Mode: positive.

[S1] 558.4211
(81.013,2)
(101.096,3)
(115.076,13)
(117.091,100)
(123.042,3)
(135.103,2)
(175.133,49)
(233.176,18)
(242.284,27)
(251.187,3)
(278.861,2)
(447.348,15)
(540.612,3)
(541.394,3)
The ion is C27H60NO10+. Class: Organooxygen compounds. Confidence 1.00. RT 635 s.
Annotated peaks: 115.076 = C6H11O2+; 117.091 = C6H13O2+; 175.133 = C9H19O3+; 233.176 = C12H25O4+; 242.284 = C16H36N+

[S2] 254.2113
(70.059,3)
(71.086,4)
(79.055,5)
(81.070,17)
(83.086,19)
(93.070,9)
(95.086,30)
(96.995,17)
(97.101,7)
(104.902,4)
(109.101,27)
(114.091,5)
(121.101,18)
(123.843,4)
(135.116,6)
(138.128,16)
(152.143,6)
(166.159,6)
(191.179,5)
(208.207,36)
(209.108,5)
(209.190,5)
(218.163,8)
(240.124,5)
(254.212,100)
The ion is C15H28NO2+. Confidence 0.99. RT 648 s.
Annotated peaks: 71.086 = C5H11+; 79.055 = C6H7+; 81.070 = C6H9+; 83.086 = C6H11+; 93.070 = C7H9+; 95.086 = C7H11+; 97.101 = C7H13+; 109.101 = C8H13+; 114.091 = C6H12NO+; 121.101 = C9H13+; 135.116 = C10H15+; 138.128 = C9H16N+; 152.143 = C10H18N+; 166.159 = C11H20N+ loss of C4H8O2; 191.179 = C14H23+ loss of CH5NO2; 208.207 = C14H26N+ loss of CH2O2; 209.190 = C14H25O+ loss of CH3NO; 254.212 = precursor

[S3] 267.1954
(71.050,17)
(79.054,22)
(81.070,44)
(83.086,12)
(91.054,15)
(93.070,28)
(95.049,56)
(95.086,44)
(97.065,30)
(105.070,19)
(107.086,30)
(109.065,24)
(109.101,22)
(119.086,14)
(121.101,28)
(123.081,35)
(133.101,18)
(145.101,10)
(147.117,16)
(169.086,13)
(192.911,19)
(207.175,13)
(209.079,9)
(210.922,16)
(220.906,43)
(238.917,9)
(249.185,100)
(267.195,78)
The ion is C16H27O3+. Confidence 1.00. RT 650 s.
Annotated peaks: 71.050 = C4H7O+; 79.054 = C6H7+; 81.070 = C6H9+; 83.086 = C6H11+; 91.054 = C7H7+; 93.070 = C7H9+; 95.049 = C6H7O+; 95.086 = C7H11+; 97.065 = C6H9O+; 105.070 = C8H9+; 107.086 = C8H11+; 109.065 = C7H9O+; 109.101 = C8H13+; 119.086 = C9H11+; 121.101 = C9H13+; 123.081 = C8H11O+; 133.101 = C10H13+; 145.101 = C11H13+; 147.117 = C11H15+; 169.086 = C9H13O3+ loss of C7H14; 207.175 = C14H23O+ loss of C2H4O2; 249.185 = C16H25O2+ loss of H2O; 267.195 = precursor

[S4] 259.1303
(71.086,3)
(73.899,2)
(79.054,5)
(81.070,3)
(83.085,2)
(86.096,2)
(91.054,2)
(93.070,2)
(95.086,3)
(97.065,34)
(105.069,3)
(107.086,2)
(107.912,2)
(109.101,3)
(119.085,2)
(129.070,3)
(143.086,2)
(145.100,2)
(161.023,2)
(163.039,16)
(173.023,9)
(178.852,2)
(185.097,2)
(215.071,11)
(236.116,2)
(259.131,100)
The ion is C14H20NaO3+. This ion alone may not settle the call. Confidence 0.91. RT 657 s.
Annotated peaks: 71.086 = C5H11+; 79.054 = C6H7+; 81.070 = C6H9+; 83.085 = C6H11+; 91.054 = C7H7+; 93.070 = C7H9+; 95.086 = C7H11+; 97.065 = C6H9O+; 105.069 = C8H9+; 107.086 = C8H11+; 109.101 = C8H13+; 119.085 = C9H11+; 129.070 = C10H9+; 143.086 = C11H11+; 185.097 = C13H13O+ loss of CH7NaO2; 259.131 = precursor

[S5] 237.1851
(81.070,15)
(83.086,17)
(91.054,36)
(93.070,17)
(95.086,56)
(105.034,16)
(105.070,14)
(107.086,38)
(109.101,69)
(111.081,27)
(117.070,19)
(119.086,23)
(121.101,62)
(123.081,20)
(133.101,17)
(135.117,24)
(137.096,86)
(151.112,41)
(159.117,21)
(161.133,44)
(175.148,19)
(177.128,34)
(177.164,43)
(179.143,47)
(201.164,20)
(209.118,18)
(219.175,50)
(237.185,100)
The ion is C15H25O2+. Confidence 1.00. RT 659 s.
Annotated peaks: 81.070 = C6H9+; 83.086 = C6H11+; 91.054 = C7H7+; 93.070 = C7H9+; 95.086 = C7H11+; 105.034 = C7H5O+; 105.070 = C8H9+; 107.086 = C8H11+; 109.101 = C8H13+; 111.081 = C7H11O+; 117.070 = C9H9+; 119.086 = C9H11+; 121.101 = C9H13+; 123.081 = C8H11O+; 133.101 = C10H13+; 135.117 = C10H15+; 137.096 = C9H13O+; 151.112 = C10H15O+ loss of C5H10O; 159.117 = C12H15+ loss of C3H10O2; 161.133 = C12H17+ loss of C3H8O2; 175.148 = C13H19+ loss of C2H6O2; 177.128 = C12H17O+ loss of C3H8O; 177.164 = C13H21+ loss of C2H4O2; 179.143 = C12H19O+ loss of C3H6O; 201.164 = C15H21+ loss of 2 H2O; 219.175 = C15H23O+ loss of H2O; 237.185 = precursor

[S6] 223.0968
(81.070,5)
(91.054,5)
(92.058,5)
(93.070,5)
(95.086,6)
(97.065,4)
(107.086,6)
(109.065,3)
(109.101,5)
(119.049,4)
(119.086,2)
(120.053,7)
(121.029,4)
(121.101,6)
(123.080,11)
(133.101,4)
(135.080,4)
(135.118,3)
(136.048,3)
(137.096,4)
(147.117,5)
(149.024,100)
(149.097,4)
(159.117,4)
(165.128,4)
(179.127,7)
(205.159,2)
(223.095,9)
Ion C12H15O4+, likely [M+H]+ of C12H14O4; structure open. Confidence 1.00. RT 659 s.
Annotated peaks: 81.070 = C6H9+; 91.054 = C7H7+; 93.070 = C7H9+; 95.086 = C7H11+; 107.086 = C8H11+; 109.101 = C8H13+; 119.049 = C8H7O+; 121.101 = C9H13+; 123.080 = C8H11O+; 137.096 = C9H13O+ loss of C3H2O3; 149.024 = C8H5O3+ loss of C4H10O; 223.095 = precursor
Structure candidates for C12H14O4 [M+H]+, most likely first: 0.27 Diethyl phthalate, CCOC(=O)c1ccccc1C(=O)OCC; 0.10 Monobutyl phthalate, CCCCOC(=O)c1ccccc1C(=O)O; 0.63 something else

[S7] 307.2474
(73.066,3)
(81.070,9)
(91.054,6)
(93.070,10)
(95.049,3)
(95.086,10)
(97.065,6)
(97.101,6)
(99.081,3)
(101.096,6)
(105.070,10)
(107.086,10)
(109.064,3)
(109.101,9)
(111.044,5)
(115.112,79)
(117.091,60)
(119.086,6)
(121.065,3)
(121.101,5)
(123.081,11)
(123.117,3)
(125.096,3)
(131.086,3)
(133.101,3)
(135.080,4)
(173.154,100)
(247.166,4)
Ion C16H35O5+, likely [M+H]+ of C16H34O5; structure open. Class: Organooxygen compounds. Confidence 0.98. RT 666 s.
Annotated peaks: 81.070 = C6H9+; 91.054 = C7H7+; 93.070 = C7H9+; 95.086 = C7H11+; 97.065 = C6H9O+; 97.101 = C7H13+; 101.096 = C6H13O+; 105.070 = C8H9+; 107.086 = C8H11+; 109.101 = C8H13+; 111.044 = C6H7O2+; 115.112 = C7H15O+; 117.091 = C6H13O2+; 119.086 = C9H11+; 121.101 = C9H13+; 123.081 = C8H11O+; 173.154 = C10H21O2+

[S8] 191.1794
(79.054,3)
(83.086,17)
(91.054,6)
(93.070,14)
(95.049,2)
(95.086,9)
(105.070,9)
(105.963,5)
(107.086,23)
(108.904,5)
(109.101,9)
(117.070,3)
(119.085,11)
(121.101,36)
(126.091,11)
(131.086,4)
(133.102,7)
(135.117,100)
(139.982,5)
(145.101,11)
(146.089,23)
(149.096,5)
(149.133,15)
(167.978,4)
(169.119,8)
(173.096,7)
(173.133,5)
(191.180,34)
The ion is C14H23+. Confidence 1.00. RT 675 s.
Annotated peaks: 83.086 = C6H11+; 91.054 = C7H7+; 93.070 = C7H9+ loss of C7H14; 95.086 = C7H11+ loss of C7H12; 105.070 = C8H9+ loss of C6H14; 107.086 = C8H11+ loss of C6H12; 109.101 = C8H13+ loss of C6H10; 119.085 = C9H11+ loss of C5H12; 121.101 = C9H13+ loss of C5H10; 133.102 = C10H13+ loss of C4H10; 135.117 = C10H15+ loss of C4H8; 149.133 = C11H17+ loss of C3H6; 191.180 = precursor

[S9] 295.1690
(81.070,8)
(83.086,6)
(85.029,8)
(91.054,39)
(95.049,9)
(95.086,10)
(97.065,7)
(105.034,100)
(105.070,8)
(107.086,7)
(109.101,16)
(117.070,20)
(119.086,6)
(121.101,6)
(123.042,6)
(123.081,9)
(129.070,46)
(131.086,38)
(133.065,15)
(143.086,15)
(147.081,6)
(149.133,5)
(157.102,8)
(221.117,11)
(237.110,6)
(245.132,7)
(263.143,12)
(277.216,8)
The ion is C20H23O2+. Confidence 0.90. RT 676 s.
Annotated peaks: 81.070 = C6H9+; 83.086 = C6H11+; 85.029 = C4H5O2+; 91.054 = C7H7+; 95.049 = C6H7O+; 95.086 = C7H11+; 97.065 = C6H9O+; 105.034 = C7H5O+; 105.070 = C8H9+; 107.086 = C8H11+; 109.101 = C8H13+; 117.070 = C9H9+; 119.086 = C9H11+; 121.101 = C9H13+; 123.081 = C8H11O+; 129.070 = C10H9+; 131.086 = C10H11+; 133.065 = C9H9O+; 143.086 = C11H11+; 147.081 = C10H11O+; 149.133 = C11H17+; 157.102 = C12H13+; 245.132 = C19H17+ loss of CH6O2; 263.143 = C19H19O+ loss of CH4O

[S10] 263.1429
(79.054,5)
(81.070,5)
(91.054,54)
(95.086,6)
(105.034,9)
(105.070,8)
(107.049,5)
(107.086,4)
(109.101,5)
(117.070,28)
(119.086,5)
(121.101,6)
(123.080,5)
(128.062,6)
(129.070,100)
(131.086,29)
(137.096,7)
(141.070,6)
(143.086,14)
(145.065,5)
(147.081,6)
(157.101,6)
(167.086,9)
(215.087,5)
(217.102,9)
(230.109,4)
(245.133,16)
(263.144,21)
The ion is C19H19O+. Confidence 1.00. RT 676 s.
Annotated peaks: 79.054 = C6H7+; 81.070 = C6H9+; 91.054 = C7H7+; 95.086 = C7H11+; 105.034 = C7H5O+; 105.070 = C8H9+; 107.049 = C7H7O+; 107.086 = C8H11+; 109.101 = C8H13+; 117.070 = C9H9+; 119.086 = C9H11+; 121.101 = C9H13+; 123.080 = C8H11O+; 129.070 = C10H9+; 131.086 = C10H11+; 137.096 = C9H13O+; 141.070 = C11H9+; 143.086 = C11H11+; 145.065 = C10H9O+; 147.081 = C10H11O+; 157.101 = C12H13+; 167.086 = C13H11+ loss of C6H8O; 215.087 = C17H11+ loss of C2H8O; 217.102 = C17H13+ loss of C2H6O; 245.133 = C19H17+ loss of H2O; 263.144 = precursor

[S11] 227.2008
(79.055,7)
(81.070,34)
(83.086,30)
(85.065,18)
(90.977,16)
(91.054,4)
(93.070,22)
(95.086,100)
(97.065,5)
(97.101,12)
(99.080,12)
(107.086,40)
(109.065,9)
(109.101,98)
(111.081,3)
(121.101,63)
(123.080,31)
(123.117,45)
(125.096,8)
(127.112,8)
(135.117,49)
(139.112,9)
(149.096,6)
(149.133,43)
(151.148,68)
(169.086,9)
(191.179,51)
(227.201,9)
The ion is C14H27O2+. Confidence 1.00. RT 687 s.
Annotated peaks: 79.055 = C6H7+; 81.070 = C6H9+; 83.086 = C6H11+; 85.065 = C5H9O+; 93.070 = C7H9+; 95.086 = C7H11+; 97.065 = C6H9O+; 97.101 = C7H13+; 99.080 = C6H11O+; 107.086 = C8H11+; 109.065 = C7H9O+; 109.101 = C8H13+; 121.101 = C9H13+; 123.080 = C8H11O+; 123.117 = C9H15+; 125.096 = C8H13O+; 127.112 = C8H15O+; 139.112 = C9H15O+ loss of C5H12O; 149.133 = C11H17+ loss of C3H10O2; 151.148 = C11H19+ loss of C3H8O2; 191.179 = C14H23+ loss of 2 H2O; 227.201 = precursor

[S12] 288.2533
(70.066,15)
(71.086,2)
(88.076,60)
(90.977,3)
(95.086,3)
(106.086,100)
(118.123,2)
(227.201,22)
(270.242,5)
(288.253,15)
Level 2: Lauryl diethanolamide | C16H33NO3 | [M+H]+ | CCCCCCCCCCCC(=O)N(CCO)CCO The spectrum does not place double bonds or branches. Class: Fatty Acyls. RT 689 s.
Annotated peaks: 70.066 = C4H8N+; 71.086 = C5H11+; 88.076 = C4H10NO+; 95.086 = C7H11+; 106.086 = C4H12NO2+; 227.201 = C14H27O2+ loss of C2H7NO; 270.242 = C16H32NO2+ loss of H2O; 288.253 = precursor

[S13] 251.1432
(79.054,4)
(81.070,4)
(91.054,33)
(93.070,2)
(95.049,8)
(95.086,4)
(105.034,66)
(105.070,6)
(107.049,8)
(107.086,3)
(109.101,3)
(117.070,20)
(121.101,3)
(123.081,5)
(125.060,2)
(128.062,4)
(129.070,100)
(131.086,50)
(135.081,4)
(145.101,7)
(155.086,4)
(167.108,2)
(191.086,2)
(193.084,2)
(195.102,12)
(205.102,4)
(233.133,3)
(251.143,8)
The ion is C18H19O+. Confidence 0.99. RT 691 s.
Annotated peaks: 79.054 = C6H7+; 81.070 = C6H9+; 91.054 = C7H7+; 95.049 = C6H7O+; 105.034 = C7H5O+; 105.070 = C8H9+; 107.049 = C7H7O+; 117.070 = C9H9+; 123.081 = C8H11O+; 129.070 = C10H9+; 131.086 = C10H11+; 135.081 = C9H11O+; 145.101 = C11H13+; 251.143 = precursor

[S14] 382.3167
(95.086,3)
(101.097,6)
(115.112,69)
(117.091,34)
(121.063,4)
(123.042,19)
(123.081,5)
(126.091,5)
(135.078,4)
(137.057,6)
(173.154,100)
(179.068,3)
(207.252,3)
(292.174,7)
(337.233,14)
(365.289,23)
Ion C19H44NO6+, likely [M+NH4]+ of C19H40O6; structure open. Class: Organooxygen compounds. Confidence 0.96. RT 693 s.
Annotated peaks: 101.097 = C6H13O+; 115.112 = C7H15O+; 117.091 = C6H13O2+; 123.081 = C8H11O+; 173.154 = C10H21O2+; 365.289 = C19H41O6+ loss of NH3
Structure candidates for C19H40O6 [M+NH4]+, most likely first: 0.47 5,8,11,14-tetramethyl-4,7,10,13,16-pentaoxaicosan-2-ol, CCCCOCC(C)OCC(C)OCC(C)OCC(C)OCC(C)O; 0.11 CCCCOC(C)COC(C)COC(C)COC(C)COC(C)CO; 0.09 CC(C)COC(C)COC(C)COC(C)COC(C)COC(C)CO; 0.33 something else

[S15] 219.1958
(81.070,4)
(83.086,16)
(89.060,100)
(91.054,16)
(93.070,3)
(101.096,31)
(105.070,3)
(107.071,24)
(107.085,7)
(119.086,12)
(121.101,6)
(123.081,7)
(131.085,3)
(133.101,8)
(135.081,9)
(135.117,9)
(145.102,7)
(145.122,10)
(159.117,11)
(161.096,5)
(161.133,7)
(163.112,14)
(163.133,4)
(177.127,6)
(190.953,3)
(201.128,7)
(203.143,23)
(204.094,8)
Ion C12H27O3+, likely [M+H]+ of C12H26O3; structure open. Class: Organooxygen compounds. Confidence 0.96. RT 711 s.
Annotated peaks: 83.086 = C6H11+; 101.096 = C6H13O+; 107.071 = C4H11O3+; 107.085 = C8H11+; 121.101 = C9H13+ loss of C3H14O3; 135.117 = C10H15+ loss of C2H12O3; 145.122 = C8H17O2+ loss of C4H10O

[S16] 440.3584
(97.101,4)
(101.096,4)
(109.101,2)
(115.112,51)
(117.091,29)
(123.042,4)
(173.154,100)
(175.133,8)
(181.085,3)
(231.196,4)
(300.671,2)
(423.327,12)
Ion C22H50NO7+, likely [M+NH4]+ of C22H46O7; structure open. Class: Organooxygen compounds. Confidence 0.98. RT 715 s.
Annotated peaks: 101.096 = C6H13O+; 115.112 = C7H15O+; 117.091 = C6H13O2+; 173.154 = C10H21O2+; 175.133 = C9H19O3+
Structure candidates for C22H46O7 [M+NH4]+, most likely first: 0.42 CCCCOCC(C)OCC(C)OCC(C)OCC(C)OCC(C)OCC(C)O; 0.18 CCCCOC(C)COC(C)COC(C)COC(C)COC(C)COC(C)CO; 0.09 CC(C)COC(C)COC(C)COC(C)COC(C)COC(C)COC(C)CO; 0.31 something else

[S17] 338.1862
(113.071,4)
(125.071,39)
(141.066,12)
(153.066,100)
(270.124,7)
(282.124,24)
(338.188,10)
Ion C20H24N3O2+, likely [M+H]+ of C20H23N3O2; structure open. Confidence 0.79. RT 735 s.
Annotated peaks: 125.071 = C6H9N2O+; 141.066 = C6H9N2O2+; 153.066 = C7H9N2O2+; 270.124 = C15H16N3O2+ loss of C5H8; 282.124 = C16H16N3O2+ loss of C4H8; 338.188 = precursor
Structure candidates for C20H23N3O2 [M+H]+, most likely first: 0.50 Astepyrazinol A, COc1nc(C)c(=O)[nH]c1Cc1c[nH]c2c(CC=C(C)C)cccc12; 0.50 something else

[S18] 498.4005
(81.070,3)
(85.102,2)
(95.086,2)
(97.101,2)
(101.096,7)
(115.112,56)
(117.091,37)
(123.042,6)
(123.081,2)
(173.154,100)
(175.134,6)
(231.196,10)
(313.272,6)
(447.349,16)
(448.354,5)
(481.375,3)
Ion C25H56NO8+, likely [M+NH4]+ of C25H52O8; structure open. Class: Organooxygen compounds. Confidence 0.97. RT 738 s.
Annotated peaks: 101.096 = C6H13O+; 115.112 = C7H15O+; 117.091 = C6H13O2+; 173.154 = C10H21O2+; 175.134 = C9H19O3+; 231.196 = C13H27O3+
Structure candidates for C25H52O8 [M+NH4]+, most likely first: 0.30 CCCCOCC(C)OCC(C)OCC(C)OCC(C)OCC(C)OCC(C)OCC(C)O; 0.08 CC(C)COC(C)COC(C)COC(C)COC(C)COC(C)COC(C)COC(C)CO; 0.06 CCC(C)OCC(C)OCC(C)OCC(C)OCC(C)OCC(C)OCC(C)OCC(C)O; 0.06 CCCCOC(C)COC(C)COC(C)COC(C)COC(C)COC(C)COC(C)CO; 0.50 something else

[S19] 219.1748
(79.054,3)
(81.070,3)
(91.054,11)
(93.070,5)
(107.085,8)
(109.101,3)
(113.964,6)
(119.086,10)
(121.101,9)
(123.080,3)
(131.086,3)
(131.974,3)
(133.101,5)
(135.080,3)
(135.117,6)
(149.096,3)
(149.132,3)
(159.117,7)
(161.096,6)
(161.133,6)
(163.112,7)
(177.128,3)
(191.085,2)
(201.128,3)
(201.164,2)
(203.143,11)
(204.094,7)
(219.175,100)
The ion is C15H23O+. Confidence 1.00. RT 742 s.
Annotated peaks: 79.054 = C6H7+; 81.070 = C6H9+; 91.054 = C7H7+; 93.070 = C7H9+; 107.085 = C8H11+; 109.101 = C8H13+; 119.086 = C9H11+; 121.101 = C9H13+ loss of C6H10O; 123.080 = C8H11O+ loss of C7H12; 131.086 = C10H11+ loss of C5H12O; 133.101 = C10H13+ loss of C5H10O; 135.080 = C9H11O+ loss of C6H12; 135.117 = C10H15+ loss of C5H8O; 149.096 = C10H13O+ loss of C5H10; 149.132 = C11H17+ loss of C4H6O; 159.117 = C12H15+ loss of C3H8O; 161.096 = C11H13O+ loss of C4H10; 161.133 = C12H17+ loss of C3H6O; 163.112 = C11H15O+ loss of C4H8; 177.128 = C12H17O+ loss of C3H6; 201.164 = C15H21+ loss of H2O; 203.143 = C14H19O+ loss of CH4; 219.175 = precursor

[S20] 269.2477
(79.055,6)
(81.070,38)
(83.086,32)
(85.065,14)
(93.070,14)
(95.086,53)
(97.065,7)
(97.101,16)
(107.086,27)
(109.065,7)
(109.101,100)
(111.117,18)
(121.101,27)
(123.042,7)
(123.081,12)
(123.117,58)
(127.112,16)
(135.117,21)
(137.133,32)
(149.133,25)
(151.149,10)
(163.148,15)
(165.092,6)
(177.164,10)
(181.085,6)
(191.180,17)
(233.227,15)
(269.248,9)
Ion C17H33O2+, likely [M+H]+ of C17H32O2; structure open. Confidence 0.83. RT 756 s.
Annotated peaks: 79.055 = C6H7+; 81.070 = C6H9+; 83.086 = C6H11+; 85.065 = C5H9O+; 93.070 = C7H9+; 95.086 = C7H11+; 97.065 = C6H9O+; 97.101 = C7H13+; 107.086 = C8H11+; 109.065 = C7H9O+; 109.101 = C8H13+; 111.117 = C8H15+; 121.101 = C9H13+; 123.081 = C8H11O+; 123.117 = C9H15+; 127.112 = C8H15O+; 135.117 = C10H15+; 137.133 = C10H17+; 151.149 = C11H19+; 191.180 = C14H23+ loss of C3H10O2; 233.227 = C17H29+ loss of 2 H2O; 269.248 = precursor

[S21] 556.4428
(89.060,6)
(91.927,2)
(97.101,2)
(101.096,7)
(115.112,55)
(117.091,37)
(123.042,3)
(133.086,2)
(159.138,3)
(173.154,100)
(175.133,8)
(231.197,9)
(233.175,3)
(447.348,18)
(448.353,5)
Ion C28H62NO9+, likely [M+NH4]+ of C28H58O9; structure open. Class: Organooxygen compounds. Confidence 0.98. RT 760 s.
Annotated peaks: 89.060 = C4H9O2+; 101.096 = C6H13O+; 115.112 = C7H15O+; 117.091 = C6H13O2+; 173.154 = C10H21O2+; 175.133 = C9H19O3+
Structure candidates for C28H58O9 [M+NH4]+, most likely first: 0.26 CCCCOCC(C)OCC(C)OCC(C)OCC(C)OCC(C)OCC(C)OCC(C)OCC(C)O; 0.06 CCCCOC(C)COC(C)COC(C)COC(C)COC(C)COC(C)COC(C)COC(C)CO; 0.68 something else

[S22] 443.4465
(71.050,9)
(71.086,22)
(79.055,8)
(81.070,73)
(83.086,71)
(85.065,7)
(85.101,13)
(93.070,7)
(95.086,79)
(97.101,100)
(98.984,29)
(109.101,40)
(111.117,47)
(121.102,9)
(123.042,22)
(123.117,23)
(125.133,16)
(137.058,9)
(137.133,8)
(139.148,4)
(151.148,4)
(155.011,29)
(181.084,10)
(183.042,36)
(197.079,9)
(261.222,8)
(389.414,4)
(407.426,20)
Ion C28H59O3+, likely [M+H]+ of C28H58O3; structure open. Class: Fatty Acyls. Confidence 0.95. RT 767 s.
Annotated peaks: 71.050 = C4H7O+; 71.086 = C5H11+; 79.055 = C6H7+; 81.070 = C6H9+; 83.086 = C6H11+; 85.065 = C5H9O+; 85.101 = C6H13+; 93.070 = C7H9+; 95.086 = C7H11+; 97.101 = C7H13+; 109.101 = C8H13+; 111.117 = C8H15+; 121.102 = C9H13+; 123.117 = C9H15+; 125.133 = C9H17+; 137.133 = C10H17+; 139.148 = C10H19+; 407.426 = C28H55O+ loss of 2 H2O
Structure candidates for C28H58O3 [M+H]+, most likely first: 0.17 octacosane-1,10,28-triol, OCCCCCCCCCCCCCCCCCCC(O)CCCCCCCCCO; 0.06 octacosane-1,3,27-triol, CC(O)CCCCCCCCCCCCCCCCCCCCCCCC(O)CCO; 0.77 something else

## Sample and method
Acquired on: Q Exactive
Study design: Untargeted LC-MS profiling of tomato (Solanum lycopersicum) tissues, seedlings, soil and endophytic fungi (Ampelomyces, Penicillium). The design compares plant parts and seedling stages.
Run type: blank
Method: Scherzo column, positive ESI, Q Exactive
Data set: Tomato Endophyte Positive Mode
MassIVE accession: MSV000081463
